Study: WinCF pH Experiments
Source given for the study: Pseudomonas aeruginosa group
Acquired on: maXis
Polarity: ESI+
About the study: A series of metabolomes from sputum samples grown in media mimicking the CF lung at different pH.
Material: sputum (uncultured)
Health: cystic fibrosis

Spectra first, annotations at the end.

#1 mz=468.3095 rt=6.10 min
strong (>30%): 184.075 [C12H10NO+]
medium (5-30%): 90.095 98.987 104.107 [C5H14NO+] 126.004 171.117 [C13H15+] 181.143 184.106 185.072 186.195 233.114 252.162 261.030 290.192 322.307 353.115 411.086 419.341
#2 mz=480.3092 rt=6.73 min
strong (>30%): 339.290 [C21H39O3+ (loss of C2H8NO4P)]
medium (5-30%): 109.101 [C8H13+] 111.115 121.099 157.094 177.167 184.076 [C12H10NO+] 195.170 195.206 205.127 265.259 295.140 301.143 337.292 339.367 340.292 359.238 373.179
#3 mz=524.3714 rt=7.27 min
strong (>30%): 184.074 [C5H15NO4P+] 341.308 [C24H39N+•]
medium (5-30%): 104.107 [C5H14NO+] 111.096 123.116 [C9H15+] 125.002 131.083 150.893 173.019 185.077 301.140 [C11H26O7P+] 342.312 353.227 354.303 383.358 506.373 522.589 524.367 [precursor]
#4 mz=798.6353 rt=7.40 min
strong (>30%): 184.074 [C5H15NO4P+]
medium (5-30%): 104.103 138.056 168.070 169.069 191.112 208.179 264.259 265.269 323.167 366.140 383.280 406.228 510.296 601.514 603.573 796.638 798.634 [precursor]
#5 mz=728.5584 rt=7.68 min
strong (>30%): 184.075 [C12H10NO+] 337.276 [C24H35N+•] 338.279 339.289 [C21H39O3+] 589.555 [C39H73O3+ (loss of C2H6NO4P)]
medium (5-30%): 97.067 107.085 [C8H11+] 139.149 [C10H19+] 294.182 [C13H29NO4P+] 307.299 [C21H39O+] 308.302 339.349 340.290 363.288 [C23H39O3+] 392.292 429.305 585.516 587.537 [C39H71O3+ (loss of C2H8NO4P)]
#6 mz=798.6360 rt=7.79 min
strong (>30%): 184.074 [C12H10NO+]
medium (5-30%): 111.117 [C8H15+] 138.057 168.067 185.077 186.077 204.085 264.268 [C18H34N+] 366.140 520.507 [C34H66NO2+] 660.582
weak (<5%): 212.109 368.142 417.450 657.591 [C40H82O4P+ (loss of C6H7NO3)] 757.515 794.606 796.539
#7 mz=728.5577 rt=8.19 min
strong (>30%): 184.073 [C5H15NO4P+] 337.273 [C21H37O3+] 338.277 339.290 [C21H39O3+] 340.296 363.292 [C26H37N+•] 392.294
medium (5-30%): 121.102 [C9H13+] 135.117 [C10H15+] 177.118 293.308 306.282 361.283 364.260 [C18H39NO4P+] 390.277 585.527 [C39H69O3+ (loss of C2H10NO4P)] 587.545 589.553 [C39H73O3+ (loss of C2H6NO4P)]
#8 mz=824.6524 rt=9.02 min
strong (>30%): 184.074 [C12H10NO+]
medium (5-30%): 185.073 822.628 824.650 [precursor]
weak (<5%): 305.981 667.486
#9 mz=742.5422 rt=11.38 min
strong (>30%): 184.074 [C5H15NO4P+] 235.060 [C12H11O5+] 251.092 [C13H15O5+] 253.068 269.100 308.149 [C16H22NO5+] 603.540 605.551 [C39H73O4+ (loss of C2H4NO4P)]
medium (5-30%): 118.105 181.049 [C9H9O4+] 213.076 [C10H13O5+] 262.149 309.144 [C13H26O6P+] 311.135 328.143 [C16H25O5P+•] 362.273 383.206 601.504
#10 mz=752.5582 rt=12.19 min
strong (>30%): 361.275 [C23H37O3+] 362.277 392.291 [C20H43NO4P+] 611.535
medium (5-30%): 105.068 121.103 155.011 [C3H8O5P+] 163.146 184.074 195.209 249.134 363.287 [C23H39O3+] 364.260 [C18H39NO4P+] 387.296 390.276 [C20H41NO4P+] 484.283 [C25H43NO6P+] 612.548 [C37H75NO3P+ (loss of C6H4O4)] 613.543
#11 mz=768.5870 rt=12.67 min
strong (>30%): 184.075 [C12H10NO+]
medium (5-30%): 96.092 101.074 101.088 147.048 161.902 185.070 207.125 314.264 325.090 343.312 402.244 465.296 [C23H46O7P+] 598.413 604.527 629.548 [C41H73O4+ (loss of C3H10NO3P)] 709.508 764.497
#12 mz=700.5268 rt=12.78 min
strong (>30%): 337.274 [C21H37O3+] 339.292 [C24H37N+•]
medium (5-30%): 79.054 [C6H7+] 111.061 121.107 123.117 [C9H15+] 124.118 133.085 135.121 153.128 [C10H17O+] 163.151 279.266 313.299 337.336 338.280 364.259 [C18H39NO4P+] 376.257 560.519 [C33H71NO3P+ (loss of C6H4O4)]

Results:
1 (468.3095): Lipid: LPC 14:0 (C22H46NO7P, [M+H]+).
2 (480.3092): The ion is C23H47NO7P+.
3 (524.3714): The ion is C26H55NO7P+.
4 (798.6353): ether phosphatidylcholine; PC O-38:3; C46H88NO7P; [M+H]+.
5 (728.5584): The ion is C41H79NO7P+. Likely class: Glycerophospholipids.
6 (798.6360): Lipid: PC O-38:3 (C46H88NO7P, [M+H]+). Only the total of carbons and double bonds is known.
7 (728.5577): The ion is C41H79NO7P+. Likely class: Glycerophospholipids.
8 (824.6524): Lipid: PC O-40:4 (C48H90NO7P, [M+H]+).
9 (742.5422): Formula only (level 4): ion C41H77NO8P+; adduct uncertain.
10 (752.5582): The ion is C43H79NO7P+.
11 (768.5870): ether phosphatidylcholine; PC O-36:4; C44H82NO7P; [M+H]+.
12 (700.5268): The ion is C39H75NO7P+. Likely class: Glycerophospholipids. (p = 0.99)
